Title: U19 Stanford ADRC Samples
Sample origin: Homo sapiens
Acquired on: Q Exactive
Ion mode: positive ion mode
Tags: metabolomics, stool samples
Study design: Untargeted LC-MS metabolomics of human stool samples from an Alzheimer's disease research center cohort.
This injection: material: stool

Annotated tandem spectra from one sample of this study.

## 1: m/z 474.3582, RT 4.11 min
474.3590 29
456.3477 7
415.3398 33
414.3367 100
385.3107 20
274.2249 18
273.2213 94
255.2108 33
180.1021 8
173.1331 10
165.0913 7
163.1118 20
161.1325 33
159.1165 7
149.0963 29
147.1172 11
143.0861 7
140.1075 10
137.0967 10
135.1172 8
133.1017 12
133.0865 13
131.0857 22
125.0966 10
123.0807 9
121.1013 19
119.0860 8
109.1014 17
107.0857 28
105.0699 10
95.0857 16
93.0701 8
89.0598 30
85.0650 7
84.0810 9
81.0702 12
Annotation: Composition C29H48NO4+; not identified further. Likely class: Steroids and steroid derivatives. Estimated probability 1.00.
Peak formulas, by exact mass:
- 81.0702 = C6H9+
- 84.0810 = C5H10N+
- 85.0650 = C5H9O+
- 93.0701 = C7H9+
- 95.0857 = C7H11+
- 105.0699 = C8H9+
- 107.0857 = C8H11+
- 109.1014 = C8H13+
- 119.0860 = C9H11+
- 121.1013 = C9H13+
- 123.0807 = C8H11O+
- 125.0966 = C8H13O+
- 131.0857 = C10H11+
- 133.1017 = C10H13+
- 135.1172 = C10H15+
- 137.0967 = C9H13O+
- 140.1075 = C8H14NO+
- 143.0861 = C11H11+
- 147.1172 = C11H15+
- 149.0963 = C10H13O+
- 159.1165 = C12H15+
- 161.1325 = C12H17+
- 163.1118 = C11H15O+
- 165.0913 = C10H13O2+
- 173.1331 = C13H17+
- 180.1021 = C10H14NO2+
- 255.2108 = C19H27+
- 273.2213 = C19H29O+
- 385.3107 = C26H41O2+ loss of C3H7NO2
- 414.3367 = C27H44NO2+ loss of C2H4O2
- 456.3477 = C29H46NO3+ loss of H2O
- 474.3590 = precursor

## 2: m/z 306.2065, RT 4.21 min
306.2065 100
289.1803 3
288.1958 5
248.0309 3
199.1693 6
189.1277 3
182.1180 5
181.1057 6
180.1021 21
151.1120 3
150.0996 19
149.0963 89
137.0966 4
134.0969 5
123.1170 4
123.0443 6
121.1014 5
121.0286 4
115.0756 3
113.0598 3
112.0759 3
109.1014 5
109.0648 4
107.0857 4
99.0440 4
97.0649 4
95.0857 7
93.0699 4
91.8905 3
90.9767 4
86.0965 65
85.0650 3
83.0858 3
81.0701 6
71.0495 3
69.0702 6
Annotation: Ion formula probably C18H28NO3+. Estimated probability 0.58.
Peak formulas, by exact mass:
- 69.0702 = C5H9+
- 81.0701 = C6H9+
- 86.0965 = C5H12N+
- 93.0699 = C7H9+
- 95.0857 = C7H11+
- 97.0649 = C6H9O+
- 99.0440 = C5H7O2+
- 107.0857 = C8H11+ loss of C10H17NO3
- 109.0648 = C7H9O+ loss of C11H19NO2
- 109.1014 = C8H13+ loss of C10H15NO3
- 121.0286 = C7H5O2+ loss of C11H23NO
- 121.1014 = C9H13+ loss of C9H15NO3
- 123.0443 = C7H7O2+ loss of C11H21NO
- 123.1170 = C9H15+ loss of C9H13NO3
- 134.0969 = C9H12N+ loss of C9H16O3
- 137.0966 = C9H13O+ loss of C9H15NO2
- 149.0963 = C10H13O+ loss of C8H15NO2
- 180.1021 = C10H14NO2+ loss of C8H14O
- 182.1180 = C10H16NO2+ loss of C8H12O
- 199.1693 = C12H23O2+ loss of C6H5NO
- 288.1958 = C18H26NO2+ loss of H2O
- 306.2065 = precursor

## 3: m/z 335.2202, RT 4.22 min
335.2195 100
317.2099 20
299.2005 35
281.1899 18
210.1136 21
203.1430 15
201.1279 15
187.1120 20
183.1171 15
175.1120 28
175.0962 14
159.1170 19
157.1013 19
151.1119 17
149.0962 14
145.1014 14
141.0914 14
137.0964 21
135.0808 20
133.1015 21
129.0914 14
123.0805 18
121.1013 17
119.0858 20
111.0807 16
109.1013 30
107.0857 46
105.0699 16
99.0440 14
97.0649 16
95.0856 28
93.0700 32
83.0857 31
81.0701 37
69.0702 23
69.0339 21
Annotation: Composition C18H32NaO4+; not identified further. This ion alone may not settle the call. Estimated probability 0.90.
Peak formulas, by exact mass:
- 69.0339 = C4H5O+
- 69.0702 = C5H9+
- 81.0701 = C6H9+
- 83.0857 = C6H11+
- 93.0700 = C7H9+
- 95.0856 = C7H11+
- 97.0649 = C6H9O+
- 99.0440 = C5H7O2+
- 105.0699 = C8H9+
- 107.0857 = C8H11+
- 109.1013 = C8H13+
- 111.0807 = C7H11O+
- 119.0858 = C9H11+
- 121.1013 = C9H13+
- 123.0805 = C8H11O+
- 129.0914 = C7H13O2+
- 133.1015 = C10H13+
- 135.0808 = C9H11O+
- 137.0964 = C9H13O+ loss of C9H19NaO3
- 141.0914 = C8H13O2+ loss of C10H19NaO2
- 145.1014 = C11H13+ loss of C7H19NaO4
- 149.0962 = C10H13O+ loss of C8H19NaO3
- 151.1119 = C10H15O+ loss of C8H17NaO3
- 157.1013 = C12H13+ loss of C6H19NaO4
- 159.1170 = C12H15+ loss of C6H17NaO4
- 175.0962 = C8H15O4+ loss of C10H17Na
- 175.1120 = C12H15O+ loss of C6H17NaO3
- 183.1171 = C14H15+ loss of C4H17NaO4
- 317.2099 = C18H30NaO3+ loss of H2O
- 335.2195 = precursor

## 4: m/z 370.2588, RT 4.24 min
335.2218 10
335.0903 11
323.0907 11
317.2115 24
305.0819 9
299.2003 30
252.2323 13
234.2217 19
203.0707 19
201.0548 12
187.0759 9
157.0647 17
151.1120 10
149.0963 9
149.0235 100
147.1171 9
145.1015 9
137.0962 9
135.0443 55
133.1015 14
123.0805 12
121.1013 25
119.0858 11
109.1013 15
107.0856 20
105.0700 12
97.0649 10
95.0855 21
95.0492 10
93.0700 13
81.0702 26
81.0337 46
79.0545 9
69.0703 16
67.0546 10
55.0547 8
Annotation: Composition C20H36NO5+; not identified further. Estimated probability 0.91.
Peak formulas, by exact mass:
- 55.0547 = C4H7+
- 67.0546 = C5H7+
- 69.0703 = C5H9+
- 79.0545 = C6H7+
- 81.0337 = C5H5O+
- 81.0702 = C6H9+
- 93.0700 = C7H9+
- 95.0492 = C6H7O+
- 95.0855 = C7H11+
- 97.0649 = C6H9O+
- 105.0700 = C8H9+
- 107.0856 = C8H11+
- 109.1013 = C8H13+
- 119.0858 = C9H11+
- 121.1013 = C9H13+
- 123.0805 = C8H11O+
- 133.1015 = C10H13+
- 135.0443 = C8H7O2+
- 137.0962 = C9H13O+
- 145.1015 = C11H13+
- 147.1171 = C11H15+
- 149.0235 = C8H5O3+
- 149.0963 = C10H13O+
- 151.1120 = C10H15O+
- 157.0647 = C11H9O+
- 187.0759 = C12H11O2+ loss of C8H25NO3
- 203.0707 = C12H11O3+ loss of C8H25NO2
- 234.2217 = C16H28N+ loss of C4H8O5
- 252.2323 = C16H30NO+ loss of C4H6O4
- 299.2003 = C20H27O2+ loss of H9NO3
- 317.2115 = C20H29O3+ loss of 2 H2O + NH3
- 335.2218 = C20H31O4+ loss of H2O + NH3

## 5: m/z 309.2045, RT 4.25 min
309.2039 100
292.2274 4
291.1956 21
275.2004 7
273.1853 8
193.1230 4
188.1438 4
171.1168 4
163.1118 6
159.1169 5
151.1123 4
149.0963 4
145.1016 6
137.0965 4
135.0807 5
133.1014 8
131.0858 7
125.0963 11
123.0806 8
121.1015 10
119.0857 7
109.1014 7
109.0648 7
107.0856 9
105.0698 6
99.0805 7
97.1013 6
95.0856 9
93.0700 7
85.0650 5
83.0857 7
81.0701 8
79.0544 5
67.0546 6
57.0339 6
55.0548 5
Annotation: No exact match. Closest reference: FA 18:3;O2 ([M+H-H2O]+ 293.2111), shifted by +15.9949 (+O). Ion formula C18H29O4+. Most simply an extra oxygen (hydroxylated or oxidized form), position undetermined. The link is tentative.
Peak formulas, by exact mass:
- 55.0548 = C4H7+
- 57.0339 = C3H5O+
- 67.0546 = C5H7+
- 79.0544 = C6H7+
- 81.0701 = C6H9+
- 83.0857 = C6H11+
- 85.0650 = C5H9O+
- 93.0700 = C7H9+
- 95.0856 = C7H11+
- 97.1013 = C7H13+
- 99.0805 = C6H11O+
- 105.0698 = C8H9+
- 107.0856 = C8H11+
- 109.0648 = C7H9O+
- 109.1014 = C8H13+
- 119.0857 = C9H11+ loss of C9H18O4
- 121.1015 = C9H13+ loss of C9H16O4
- 123.0806 = C8H11O+ loss of C10H18O3
- 125.0963 = C8H13O+ loss of C10H16O3
- 131.0858 = C10H11+ loss of C8H18O4
- 133.1014 = C10H13+ loss of C8H16O4
- 135.0807 = C9H11O+ loss of C9H18O3
- 137.0965 = C9H13O+ loss of C9H16O3
- 145.1016 = C11H13+ loss of C7H16O4
- 149.0963 = C10H13O+ loss of C8H16O3
- 151.1123 = C10H15O+ loss of C8H14O3
- 159.1169 = C12H15+ loss of C6H14O4
- 163.1118 = C11H15O+ loss of C7H14O3
- 193.1230 = C12H17O2+ loss of C6H12O2
- 291.1956 = C18H27O3+ loss of H2O
- 309.2039 = precursor

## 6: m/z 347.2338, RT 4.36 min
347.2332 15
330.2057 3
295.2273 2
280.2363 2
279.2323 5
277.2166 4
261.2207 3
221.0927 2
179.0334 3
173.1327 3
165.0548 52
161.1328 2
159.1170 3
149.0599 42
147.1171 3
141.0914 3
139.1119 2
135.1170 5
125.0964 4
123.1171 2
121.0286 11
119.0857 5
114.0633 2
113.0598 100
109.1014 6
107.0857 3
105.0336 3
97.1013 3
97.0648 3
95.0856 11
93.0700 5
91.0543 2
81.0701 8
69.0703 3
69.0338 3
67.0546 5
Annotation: Composition C20H31N2O3+; not identified further. Estimated probability 0.98.
Peak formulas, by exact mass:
- 67.0546 = C5H7+
- 81.0701 = C6H9+
- 93.0700 = C7H9+
- 95.0856 = C7H11+
- 109.1014 = C8H13+
- 113.0598 = C6H9O2+
- 119.0857 = C9H11+
- 121.0286 = C7H5O2+
- 135.1170 = C10H15+
- 149.0599 = C9H9O2+ loss of C11H22N2O
- 165.0548 = C9H9O3+ loss of C11H22N2
- 279.2323 = C18H31O2+ loss of C2N2O
- 347.2332 = precursor

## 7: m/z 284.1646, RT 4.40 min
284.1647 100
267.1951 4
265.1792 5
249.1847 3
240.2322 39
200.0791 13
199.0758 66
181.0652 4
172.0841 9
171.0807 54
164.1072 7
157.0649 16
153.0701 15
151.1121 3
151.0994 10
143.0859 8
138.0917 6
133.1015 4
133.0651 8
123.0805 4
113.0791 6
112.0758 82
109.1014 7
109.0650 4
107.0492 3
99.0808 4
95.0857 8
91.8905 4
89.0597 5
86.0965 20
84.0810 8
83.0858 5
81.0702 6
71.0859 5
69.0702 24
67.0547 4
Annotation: C18H22NO2+; most likely C18H21NO2 as [M+H]+. No structure assigned. Estimated probability 0.95.
Ranked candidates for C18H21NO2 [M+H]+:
- 0.14 O=C(C=CC=CC=Cc1ccc(O)cc1)N1CCCCC1 (in silico)
- 0.86 not listed
Peak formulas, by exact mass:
- 67.0547 = C5H7+
- 69.0702 = C5H9+
- 71.0859 = C5H11+
- 81.0702 = C6H9+
- 83.0858 = C6H11+
- 84.0810 = C5H10N+
- 86.0965 = C5H12N+ loss of C13H10O2
- 95.0857 = C7H11+ loss of C11H11NO2
- 99.0808 = C6H11O+ loss of C12H11NO
- 107.0492 = C7H7O+ loss of C11H15NO
- 109.0650 = C7H9O+ loss of C11H13NO
- 109.1014 = C8H13+ loss of C10H9NO2
- 112.0758 = C6H10NO+ loss of C12H12O
- 123.0805 = C8H11O+ loss of C10H11NO
- 133.0651 = C9H9O+ loss of C9H13NO
- 133.1015 = C10H13+ loss of C8H9NO2
- 138.0917 = C8H12NO+ loss of C10H10O
- 143.0859 = C11H11+ loss of C7H11NO2
- 151.0994 = C9H13NO+•
- 151.1121 = C10H15O+ loss of C8H7NO
- 153.0701 = C12H9+ loss of C6H13NO2
- 157.0649 = C11H9O+ loss of C7H13NO
- 164.1072 = C10H14NO+ loss of C8H8O
- 171.0807 = C12H11O+ loss of C6H11NO
- 181.0652 = C13H9O+ loss of C5H13NO
- 199.0758 = C13H11O2+ loss of C5H11N
- 284.1647 = precursor

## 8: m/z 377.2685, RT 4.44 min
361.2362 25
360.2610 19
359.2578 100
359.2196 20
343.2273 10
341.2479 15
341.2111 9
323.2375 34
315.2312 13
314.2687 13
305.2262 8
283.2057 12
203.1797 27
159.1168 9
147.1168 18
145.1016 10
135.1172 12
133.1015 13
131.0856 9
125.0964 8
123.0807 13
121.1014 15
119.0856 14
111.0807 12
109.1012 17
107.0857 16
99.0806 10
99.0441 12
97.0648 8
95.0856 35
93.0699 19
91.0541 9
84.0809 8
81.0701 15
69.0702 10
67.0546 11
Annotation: Precursor ion composition C23H37O4+; no structure assigned.
Peak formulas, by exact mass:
- 67.0546 = C5H7+
- 69.0702 = C5H9+
- 81.0701 = C6H9+
- 91.0541 = C7H7+
- 93.0699 = C7H9+
- 95.0856 = C7H11+
- 97.0648 = C6H9O+
- 99.0441 = C5H7O2+
- 99.0806 = C6H11O+
- 107.0857 = C8H11+
- 109.1012 = C8H13+
- 111.0807 = C7H11O+
- 119.0856 = C9H11+
- 121.1014 = C9H13+
- 123.0807 = C8H11O+
- 125.0964 = C8H13O+
- 131.0856 = C10H11+
- 133.1015 = C10H13+
- 135.1172 = C10H15+
- 145.1016 = C11H13+
- 147.1168 = C11H15+
- 159.1168 = C12H15+
- 203.1797 = C15H23+ loss of C8H14O4
- 283.2057 = C20H27O+ loss of C3H10O3
- 305.2262 = C23H29+ loss of H8O4
- 315.2312 = C21H31O2+ loss of C2H6O2
- 323.2375 = C23H31O+ loss of 3 H2O
- 341.2479 = C23H33O2+ loss of 2 H2O
- 343.2273 = C22H31O3+ loss of CH6O
- 359.2578 = C23H35O3+ loss of H2O
- 361.2362 = C22H33O4+ loss of CH4

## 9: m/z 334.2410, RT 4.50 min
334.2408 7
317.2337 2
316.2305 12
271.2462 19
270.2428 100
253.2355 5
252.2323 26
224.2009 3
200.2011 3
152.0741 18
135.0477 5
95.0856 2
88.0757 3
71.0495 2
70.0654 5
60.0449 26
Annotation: C17H36NO3S+; most likely C17H35NO3S as [M+H]+. No structure assigned. Estimated probability 0.95.
Ranked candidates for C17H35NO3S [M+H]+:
- 0.19 CCCCCCCCCCCC(=O)NC(CO)CCS(C)=O (in silico)
- 0.81 not listed
Peak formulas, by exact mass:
- 60.0449 = C2H6NO+
- 70.0654 = C4H8N+
- 135.0477 = C5H11O2S+ loss of C12H25NO
- 152.0741 = C5H14NO2S+ loss of C12H22O
- 252.2323 = C16H30NO+ loss of CH6O2S
- 270.2428 = C16H32NO2+ loss of CH4OS
- 316.2305 = C17H34NO2S+ loss of H2O
- 334.2408 = precursor

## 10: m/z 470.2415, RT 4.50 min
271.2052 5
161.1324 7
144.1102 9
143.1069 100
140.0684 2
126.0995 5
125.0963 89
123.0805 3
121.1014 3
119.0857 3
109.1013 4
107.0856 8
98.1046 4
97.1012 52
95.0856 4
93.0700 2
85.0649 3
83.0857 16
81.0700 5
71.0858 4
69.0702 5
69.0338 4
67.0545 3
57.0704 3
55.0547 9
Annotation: C20H40NO9S+; most likely C20H36O9S as [M+NH4]+. No structure assigned. Likely class: Fatty Acyls. Estimated probability 0.94.
Peak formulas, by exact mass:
- 55.0547 = C4H7+
- 69.0338 = C4H5O+
- 69.0702 = C5H9+
- 81.0700 = C6H9+
- 83.0857 = C6H11+
- 95.0856 = C7H11+
- 97.1012 = C7H13+
- 107.0856 = C8H11+
- 125.0963 = C8H13O+
- 143.1069 = C8H15O2+
- 161.1324 = C12H17+
- 271.2052 = C19H27O+ loss of CH13NO8S

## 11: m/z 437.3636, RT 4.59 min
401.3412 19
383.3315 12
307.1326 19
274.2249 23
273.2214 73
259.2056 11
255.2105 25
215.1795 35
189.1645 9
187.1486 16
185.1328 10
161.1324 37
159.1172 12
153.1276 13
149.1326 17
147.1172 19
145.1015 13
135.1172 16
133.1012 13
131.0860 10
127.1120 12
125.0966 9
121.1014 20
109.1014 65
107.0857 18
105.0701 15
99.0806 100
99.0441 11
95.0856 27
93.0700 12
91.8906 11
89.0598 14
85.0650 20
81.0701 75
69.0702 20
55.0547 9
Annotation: C27H49O4+; most likely C27H48O4 as [M+H]+. No structure assigned. Likely class: Steroids and steroid derivatives. Estimated probability 0.98.
Peak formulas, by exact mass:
- 55.0547 = C4H7+
- 69.0702 = C5H9+
- 81.0701 = C6H9+
- 85.0650 = C5H9O+
- 93.0700 = C7H9+
- 95.0856 = C7H11+
- 99.0441 = C5H7O2+
- 99.0806 = C6H11O+
- 105.0701 = C8H9+
- 107.0857 = C8H11+
- 109.1014 = C8H13+
- 121.1014 = C9H13+
- 125.0966 = C8H13O+
- 127.1120 = C8H15O+
- 131.0860 = C10H11+
- 133.1012 = C10H13+
- 135.1172 = C10H15+
- 145.1015 = C11H13+
- 147.1172 = C11H15+
- 149.1326 = C11H17+
- 153.1276 = C10H17O+
- 159.1172 = C12H15+
- 161.1324 = C12H17+
- 185.1328 = C14H17+
- 187.1486 = C14H19+
- 189.1645 = C14H21+
- 215.1795 = C16H23+
- 383.3315 = C27H43O+ loss of 3 H2O
- 401.3412 = C27H45O2+ loss of 2 H2O

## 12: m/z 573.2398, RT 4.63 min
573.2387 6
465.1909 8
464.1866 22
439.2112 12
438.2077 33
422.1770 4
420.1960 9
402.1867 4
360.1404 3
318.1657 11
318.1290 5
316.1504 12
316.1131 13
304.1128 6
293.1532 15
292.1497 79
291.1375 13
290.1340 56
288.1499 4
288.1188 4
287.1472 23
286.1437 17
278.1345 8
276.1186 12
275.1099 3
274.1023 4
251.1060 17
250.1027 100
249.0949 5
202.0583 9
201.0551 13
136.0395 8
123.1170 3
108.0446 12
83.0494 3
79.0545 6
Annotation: C33H34FN2O6+; most likely C33H33FN2O6 as [M+H]+. No structure assigned. Estimated probability 0.96.
Ranked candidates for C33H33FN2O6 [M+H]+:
- 0.07 CC(C)c1c(C(=O)Nc2ccc(O)cc2)c(-c2ccccc2)c(-c2ccc(F)cc2)n1CCC(O)CC(=O)CC(=O)O (in silico)
- 0.03 CC(C)c1c(C(=O)Nc2ccccc2O)c(-c2ccccc2)c(-c2ccc(F)cc2)n1CCC(=O)CC(O)CC(=O)O (in silico)
- 0.90 not listed
Peak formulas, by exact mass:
- 79.0545 = C6H7+
- 108.0446 = C6H6NO+
- 136.0395 = C7H6NO2+
- 250.1027 = C17H13FN+
- 274.1023 = C19H13FN+
- 276.1186 = C19H15FN+
- 278.1345 = C19H17FN+
- 286.1437 = C17H20NO3+
- 288.1188 = C20H15FN+
- 290.1340 = C20H17FN+
- 292.1497 = C20H19FN+
- 316.1504 = C22H19FN+
- 318.1657 = C22H21FN+
- 573.2387 = precursor

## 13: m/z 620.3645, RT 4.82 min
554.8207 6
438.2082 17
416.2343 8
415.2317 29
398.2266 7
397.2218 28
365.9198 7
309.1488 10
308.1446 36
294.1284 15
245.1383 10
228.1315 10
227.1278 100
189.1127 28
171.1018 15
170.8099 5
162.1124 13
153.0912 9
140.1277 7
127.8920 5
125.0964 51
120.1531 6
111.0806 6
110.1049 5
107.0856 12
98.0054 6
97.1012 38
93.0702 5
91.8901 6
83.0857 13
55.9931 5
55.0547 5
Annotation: Composition C30H54NO12+; not identified further. Estimated probability 0.99.
Peak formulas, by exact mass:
- 55.0547 = C4H7+
- 83.0857 = C6H11+
- 93.0702 = C7H9+
- 97.1012 = C7H13+
- 107.0856 = C8H11+
- 111.0806 = C7H11O+
- 125.0964 = C8H13O+
- 153.0912 = C9H13O2+
- 162.1124 = C7H16NO3+
- 171.1018 = C9H15O3+
- 189.1127 = C9H17O4+
- 227.1278 = C12H19O4+
- 245.1383 = C12H21O5+
- 294.1284 = C22H16N+
- 308.1446 = C23H18N+
- 397.2218 = C21H33O7+
- 415.2317 = C21H35O8+

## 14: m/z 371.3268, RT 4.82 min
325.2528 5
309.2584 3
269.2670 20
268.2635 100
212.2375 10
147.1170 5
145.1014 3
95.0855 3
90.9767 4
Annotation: Level 3: C21H43N2O3 | [M]+ | Myristamidopropyl betaine or isomer | CCCCCCCCCCCCCC(=O)NCCC[N+](C)(C)CC(=O)O Branching and double-bond position are not determined by this spectrum.
Peak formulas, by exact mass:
- 95.0855 = C7H11+
- 268.2635 = C17H34NO+ loss of C4H9NO2

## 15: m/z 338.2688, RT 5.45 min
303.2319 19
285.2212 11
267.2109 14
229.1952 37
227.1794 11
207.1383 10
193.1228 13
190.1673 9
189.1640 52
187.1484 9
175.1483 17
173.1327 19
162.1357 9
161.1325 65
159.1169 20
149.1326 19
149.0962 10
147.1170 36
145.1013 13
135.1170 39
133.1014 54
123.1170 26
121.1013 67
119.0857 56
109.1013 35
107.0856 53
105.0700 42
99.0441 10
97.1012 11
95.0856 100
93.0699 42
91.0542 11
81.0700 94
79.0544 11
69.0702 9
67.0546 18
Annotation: Composition C20H36NO3+; not identified further. Estimated probability 1.00.
Peak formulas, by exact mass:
- 67.0546 = C5H7+
- 69.0702 = C5H9+
- 79.0544 = C6H7+
- 81.0700 = C6H9+
- 91.0542 = C7H7+
- 93.0699 = C7H9+
- 95.0856 = C7H11+
- 97.1012 = C7H13+
- 99.0441 = C5H7O2+
- 105.0700 = C8H9+
- 107.0856 = C8H11+
- 109.1013 = C8H13+
- 119.0857 = C9H11+
- 121.1013 = C9H13+
- 123.1170 = C9H15+
- 133.1014 = C10H13+
- 135.1170 = C10H15+
- 145.1013 = C11H13+ loss of C9H23NO3
- 147.1170 = C11H15+ loss of C9H21NO3
- 149.0962 = C10H13O+ loss of C10H23NO2
- 149.1326 = C11H17+ loss of C9H19NO3
- 159.1169 = C12H15+ loss of C8H21NO3
- 161.1325 = C12H17+ loss of C8H19NO3
- 173.1327 = C13H17+ loss of C7H19NO3
- 175.1483 = C13H19+ loss of C7H17NO3
- 189.1640 = C14H21+ loss of C6H15NO3
- 193.1228 = C12H17O2+ loss of C8H19NO
- 207.1383 = C13H19O2+ loss of C7H17NO
- 227.1794 = C17H23+ loss of C3H13NO3
- 229.1952 = C17H25+ loss of C3H11NO3
- 267.2109 = C20H27+ loss of H9NO3
- 285.2212 = C20H29O+ loss of 2 H2O + NH3
- 303.2319 = C20H31O2+ loss of H2O + NH3

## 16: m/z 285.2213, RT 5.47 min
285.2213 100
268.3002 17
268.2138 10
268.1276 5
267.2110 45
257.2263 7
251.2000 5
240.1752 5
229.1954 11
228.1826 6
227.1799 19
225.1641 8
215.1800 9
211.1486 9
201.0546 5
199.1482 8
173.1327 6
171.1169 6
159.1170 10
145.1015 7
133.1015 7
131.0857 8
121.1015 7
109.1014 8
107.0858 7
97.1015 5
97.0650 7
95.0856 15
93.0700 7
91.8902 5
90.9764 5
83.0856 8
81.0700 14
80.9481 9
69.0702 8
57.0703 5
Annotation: Composition C20H29O+; not identified further. Estimated probability 1.00.
Peak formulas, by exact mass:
- 57.0703 = C4H9+
- 69.0702 = C5H9+
- 81.0700 = C6H9+
- 83.0856 = C6H11+
- 93.0700 = C7H9+ loss of C13H20O
- 95.0856 = C7H11+ loss of C13H18O
- 97.0650 = C6H9O+ loss of C14H20
- 97.1015 = C7H13+ loss of C13H16O
- 107.0858 = C8H11+ loss of C12H18O
- 109.1014 = C8H13+ loss of C12H16O
- 121.1015 = C9H13+ loss of C11H16O
- 131.0857 = C10H11+ loss of C10H18O
- 133.1015 = C10H13+ loss of C10H16O
- 145.1015 = C11H13+ loss of C9H16O
- 159.1170 = C12H15+ loss of C8H14O
- 171.1169 = C13H15+ loss of C7H14O
- 173.1327 = C13H17+ loss of C7H12O
- 199.1482 = C15H19+ loss of C5H10O
- 211.1486 = C16H19+ loss of C4H10O
- 215.1800 = C16H23+ loss of C4H6O
- 225.1641 = C17H21+ loss of C3H8O
- 227.1799 = C17H23+ loss of C3H6O
- 229.1954 = C17H25+ loss of C3H4O
- 257.2263 = C19H29+ loss of CO
- 267.2110 = C20H27+ loss of H2O
- 285.2213 = precursor

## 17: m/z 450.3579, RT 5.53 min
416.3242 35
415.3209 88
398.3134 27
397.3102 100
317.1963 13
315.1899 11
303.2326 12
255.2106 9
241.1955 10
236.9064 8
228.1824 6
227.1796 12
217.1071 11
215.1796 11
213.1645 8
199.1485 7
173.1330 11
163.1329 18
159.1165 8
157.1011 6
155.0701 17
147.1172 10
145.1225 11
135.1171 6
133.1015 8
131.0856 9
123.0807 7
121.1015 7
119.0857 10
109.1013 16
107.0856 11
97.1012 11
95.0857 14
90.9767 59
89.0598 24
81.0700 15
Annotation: C27H48NO4+; most likely C27H44O4 as [M+NH4]+. No structure assigned. Likely class: Steroids and steroid derivatives. Estimated probability 0.91.
Peak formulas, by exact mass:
- 81.0700 = C6H9+
- 95.0857 = C7H11+
- 97.1012 = C7H13+
- 107.0856 = C8H11+
- 109.1013 = C8H13+
- 119.0857 = C9H11+
- 121.1015 = C9H13+
- 123.0807 = C8H11O+
- 131.0856 = C10H11+
- 133.1015 = C10H13+
- 135.1171 = C10H15+
- 145.1225 = C8H17O2+
- 147.1172 = C11H15+
- 155.0701 = C8H11O3+
- 157.1011 = C12H13+
- 159.1165 = C12H15+
- 163.1329 = C8H19O3+
- 173.1330 = C13H17+
- 199.1485 = C15H19+
- 213.1645 = C16H21+
- 215.1796 = C16H23+
- 227.1796 = C17H23+
- 241.1955 = C18H25+
- 303.2326 = C20H31O2+ loss of C7H17NO2
- 397.3102 = C27H41O2+ loss of 2 H2O + NH3
- 415.3209 = C27H43O3+ loss of H2O + NH3

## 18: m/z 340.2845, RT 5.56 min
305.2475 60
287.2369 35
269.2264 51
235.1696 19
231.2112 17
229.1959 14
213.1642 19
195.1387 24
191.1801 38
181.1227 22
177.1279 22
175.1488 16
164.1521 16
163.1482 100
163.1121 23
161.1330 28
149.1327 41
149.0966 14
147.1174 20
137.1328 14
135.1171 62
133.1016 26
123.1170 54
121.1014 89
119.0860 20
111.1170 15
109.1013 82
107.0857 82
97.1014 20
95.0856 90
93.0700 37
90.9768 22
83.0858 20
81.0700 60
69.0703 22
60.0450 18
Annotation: C20H38NO3+; most likely C20H34O3 as [M+NH4]+. No structure assigned. Estimated probability 0.99.
Peak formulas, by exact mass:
- 69.0703 = C5H9+
- 81.0700 = C6H9+
- 83.0858 = C6H11+
- 93.0700 = C7H9+
- 95.0856 = C7H11+
- 97.1014 = C7H13+
- 107.0857 = C8H11+
- 109.1013 = C8H13+
- 111.1170 = C8H15+
- 119.0860 = C9H11+
- 121.1014 = C9H13+
- 123.1170 = C9H15+
- 133.1016 = C10H13+
- 135.1171 = C10H15+
- 137.1328 = C10H17+
- 147.1174 = C11H15+ loss of C9H23NO3
- 149.0966 = C10H13O+ loss of C10H25NO2
- 149.1327 = C11H17+ loss of C9H21NO3
- 161.1330 = C12H17+ loss of C8H21NO3
- 163.1121 = C11H15O+ loss of C9H23NO2
- 163.1482 = C12H19+ loss of C8H19NO3
- 175.1488 = C13H19+ loss of C7H19NO3
- 177.1279 = C12H17O+ loss of C8H21NO2
- 181.1227 = C11H17O2+ loss of C9H21NO
- 191.1801 = C14H23+ loss of C6H15NO3
- 195.1387 = C12H19O2+ loss of C8H19NO
- 229.1959 = C17H25+ loss of C3H13NO3
- 231.2112 = C17H27+ loss of C3H11NO3
- 269.2264 = C20H29+ loss of H9NO3
- 287.2369 = C20H31O+ loss of 2 H2O + NH3
- 305.2475 = C20H33O2+ loss of H2O + NH3
